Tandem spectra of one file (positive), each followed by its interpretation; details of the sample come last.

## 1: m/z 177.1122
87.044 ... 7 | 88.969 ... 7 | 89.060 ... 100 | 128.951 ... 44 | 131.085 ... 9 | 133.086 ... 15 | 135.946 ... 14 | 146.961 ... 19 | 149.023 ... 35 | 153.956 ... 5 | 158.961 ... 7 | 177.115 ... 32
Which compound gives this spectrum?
Main product ions: 133.086 C6H13O3+, 89.060 C4H9O2+, 87.044 C4H7O2+. The ion is C8H17O4+. (p = 0.98). Retention time: 156 s.

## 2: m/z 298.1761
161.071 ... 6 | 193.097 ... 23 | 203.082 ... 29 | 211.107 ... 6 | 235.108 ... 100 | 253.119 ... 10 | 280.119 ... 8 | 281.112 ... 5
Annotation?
Fragment formulas: 235.108 C12H15N2O3+, 203.082 C11H11N2O2+, 193.097 C10H13N2O2+. Ion formula probably C14H24N3O4+. (p = 0.84). Retention time: 151 s.

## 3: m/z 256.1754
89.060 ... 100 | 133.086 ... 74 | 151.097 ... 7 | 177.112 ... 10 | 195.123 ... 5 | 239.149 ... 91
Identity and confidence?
Assigned ions: 239.149 C10H23O6+, 177.112 C8H17O4+, 133.086 C6H13O3+, 89.060 C4H9O2+. pentaethylene glycol, OCCOCCOCCOCCOCCO; C10H22O6, [M+NH4]+. No standard was run. (p = 0.91). Retention time: 152 s.
Structure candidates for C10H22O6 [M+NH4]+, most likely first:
  pentaethylene glycol, OCCOCCOCCOCCOCCO (0.91)
  other (0.09)

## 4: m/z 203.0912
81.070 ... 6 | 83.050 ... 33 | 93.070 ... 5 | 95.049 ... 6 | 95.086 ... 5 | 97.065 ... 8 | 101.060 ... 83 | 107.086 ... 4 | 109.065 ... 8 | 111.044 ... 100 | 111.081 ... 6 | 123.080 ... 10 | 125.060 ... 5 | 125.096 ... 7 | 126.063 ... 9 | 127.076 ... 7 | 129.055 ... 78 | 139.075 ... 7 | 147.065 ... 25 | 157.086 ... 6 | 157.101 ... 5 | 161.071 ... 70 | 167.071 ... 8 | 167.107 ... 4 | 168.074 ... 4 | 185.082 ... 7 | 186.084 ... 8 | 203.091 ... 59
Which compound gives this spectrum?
Fragments: 111.044 C6H7O2+, 101.060 C5H9O2+. The ion is C9H15O5+. (p = 1.00). Retention time: 158 s.

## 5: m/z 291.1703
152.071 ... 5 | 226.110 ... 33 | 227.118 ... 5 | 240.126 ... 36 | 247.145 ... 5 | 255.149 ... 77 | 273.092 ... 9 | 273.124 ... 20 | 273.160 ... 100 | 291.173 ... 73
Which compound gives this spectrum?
No annotation. Retention time: 158 s.

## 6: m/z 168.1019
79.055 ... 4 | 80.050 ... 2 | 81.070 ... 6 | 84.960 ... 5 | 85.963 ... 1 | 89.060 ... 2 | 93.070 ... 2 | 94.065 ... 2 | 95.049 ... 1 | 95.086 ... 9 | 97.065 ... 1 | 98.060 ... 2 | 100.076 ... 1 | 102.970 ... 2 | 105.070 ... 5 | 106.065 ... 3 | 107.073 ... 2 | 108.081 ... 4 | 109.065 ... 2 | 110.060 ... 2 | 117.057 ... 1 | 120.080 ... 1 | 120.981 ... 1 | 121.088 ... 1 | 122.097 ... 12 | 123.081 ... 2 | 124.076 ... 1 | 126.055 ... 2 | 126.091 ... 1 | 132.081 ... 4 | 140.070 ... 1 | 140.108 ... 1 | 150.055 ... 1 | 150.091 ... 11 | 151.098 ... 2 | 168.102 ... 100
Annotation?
Fragments: 150.091 C9H12NO+, 122.097 C8H12N+, 95.086 C7H11+. Ion C9H14NO2+, likely [M+H]+ of C9H13NO2; structure open. (p = 0.83). Retention time: 161 s.

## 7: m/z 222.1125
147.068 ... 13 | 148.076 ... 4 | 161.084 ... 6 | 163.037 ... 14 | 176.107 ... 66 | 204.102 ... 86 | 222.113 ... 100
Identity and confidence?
Main product ions: 204.102 C12H14NO2+, 176.107 C11H14NO+, 148.076 C9H10NO+. Ion C12H16NO3+, likely [M+H]+ of C12H15NO3; structure open. (p = 0.91). Retention time: 153 s.

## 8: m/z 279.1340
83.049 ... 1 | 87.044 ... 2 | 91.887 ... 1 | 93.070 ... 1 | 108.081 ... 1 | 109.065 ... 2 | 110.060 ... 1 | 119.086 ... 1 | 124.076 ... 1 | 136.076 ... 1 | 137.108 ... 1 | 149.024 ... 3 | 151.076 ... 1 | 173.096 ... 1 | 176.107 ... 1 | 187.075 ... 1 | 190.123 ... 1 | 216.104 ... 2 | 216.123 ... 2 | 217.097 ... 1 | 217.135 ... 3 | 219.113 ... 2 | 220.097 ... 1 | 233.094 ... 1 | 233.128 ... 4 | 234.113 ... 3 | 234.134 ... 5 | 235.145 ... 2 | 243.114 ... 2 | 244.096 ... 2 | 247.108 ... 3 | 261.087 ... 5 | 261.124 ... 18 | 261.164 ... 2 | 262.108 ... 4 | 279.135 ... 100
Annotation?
The ion is C14H19N2O4+. (p = 0.95). Retention time: 151 s.

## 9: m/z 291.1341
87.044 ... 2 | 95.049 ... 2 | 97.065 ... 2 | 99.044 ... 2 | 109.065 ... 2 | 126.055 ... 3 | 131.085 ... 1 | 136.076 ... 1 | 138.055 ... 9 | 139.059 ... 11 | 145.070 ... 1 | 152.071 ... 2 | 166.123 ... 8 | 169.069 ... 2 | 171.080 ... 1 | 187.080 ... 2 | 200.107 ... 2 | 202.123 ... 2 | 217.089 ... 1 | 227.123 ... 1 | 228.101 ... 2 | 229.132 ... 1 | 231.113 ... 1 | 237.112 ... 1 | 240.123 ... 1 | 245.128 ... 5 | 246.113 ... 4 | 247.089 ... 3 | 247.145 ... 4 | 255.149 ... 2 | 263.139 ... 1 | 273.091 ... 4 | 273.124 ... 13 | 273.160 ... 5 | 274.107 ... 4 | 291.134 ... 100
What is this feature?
Peaks explained: 273.124 C15H17N2O3+, 166.123 C10H16NO+, 138.055 C7H8NO2+. The ion is C15H19N2O4+. (p = 0.98). Retention time: 163 s.

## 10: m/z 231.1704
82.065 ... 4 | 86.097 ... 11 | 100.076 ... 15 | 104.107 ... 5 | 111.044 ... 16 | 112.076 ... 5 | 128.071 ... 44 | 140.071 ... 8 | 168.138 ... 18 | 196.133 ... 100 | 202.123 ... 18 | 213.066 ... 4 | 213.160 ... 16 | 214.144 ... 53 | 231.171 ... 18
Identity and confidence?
Fragment formulas: 214.144 C11H20NO3+, 213.160 C11H21N2O2+, 196.133 C11H18NO2+, 168.138 C10H18NO+, 128.071 C6H10NO2+, 111.044 C6H7O2+. The ion is C11H23N2O3+. (p = 1.00). Retention time: 163 s.
Structure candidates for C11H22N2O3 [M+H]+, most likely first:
  NC(=O)CCCCC(=O)NCCCCCO (in silico) (0.14)
  other (0.86)

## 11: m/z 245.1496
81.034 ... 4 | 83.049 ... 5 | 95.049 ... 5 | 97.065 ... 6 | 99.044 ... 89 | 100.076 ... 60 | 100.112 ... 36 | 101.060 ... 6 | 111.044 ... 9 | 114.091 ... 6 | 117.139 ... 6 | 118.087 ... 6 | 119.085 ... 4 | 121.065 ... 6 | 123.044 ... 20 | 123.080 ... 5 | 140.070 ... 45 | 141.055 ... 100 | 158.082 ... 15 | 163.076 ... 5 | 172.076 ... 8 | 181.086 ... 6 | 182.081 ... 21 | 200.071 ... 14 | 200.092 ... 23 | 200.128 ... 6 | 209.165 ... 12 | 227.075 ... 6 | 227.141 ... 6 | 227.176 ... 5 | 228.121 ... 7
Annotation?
Fragment formulas: 200.092 C9H14NO4+, 141.055 C7H9O3+, 140.070 C7H10NO2+, 100.112 C6H14N+, 100.076 C5H10NO+, 99.044 C5H7O2+. The ion is C11H21N2O4+. (p = 0.99). Retention time: 150 s.

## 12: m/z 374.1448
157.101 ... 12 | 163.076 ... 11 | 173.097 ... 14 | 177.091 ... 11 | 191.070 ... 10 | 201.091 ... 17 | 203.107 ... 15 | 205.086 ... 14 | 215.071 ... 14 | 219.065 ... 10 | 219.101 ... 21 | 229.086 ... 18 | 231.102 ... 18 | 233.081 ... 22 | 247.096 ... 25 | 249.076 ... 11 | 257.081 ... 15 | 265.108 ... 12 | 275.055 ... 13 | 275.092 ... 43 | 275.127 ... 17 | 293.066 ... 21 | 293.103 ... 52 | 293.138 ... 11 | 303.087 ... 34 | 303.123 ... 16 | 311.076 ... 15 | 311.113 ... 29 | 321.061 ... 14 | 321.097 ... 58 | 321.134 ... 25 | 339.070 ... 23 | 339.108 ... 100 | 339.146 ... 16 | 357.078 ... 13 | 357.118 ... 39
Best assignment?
Peaks explained: 339.108 C16H19O8+, 321.097 C16H17O7+. Ion C16H24NO9+, likely [M+NH4]+ of C16H20O9; structure open. (p = 0.98). Retention time: 151 s.

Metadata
Source given for the study: environmental samples
Instrument: Q Exactive
Sample: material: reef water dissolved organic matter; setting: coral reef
Title: Moorea2021 Diel PearlJam Recharge
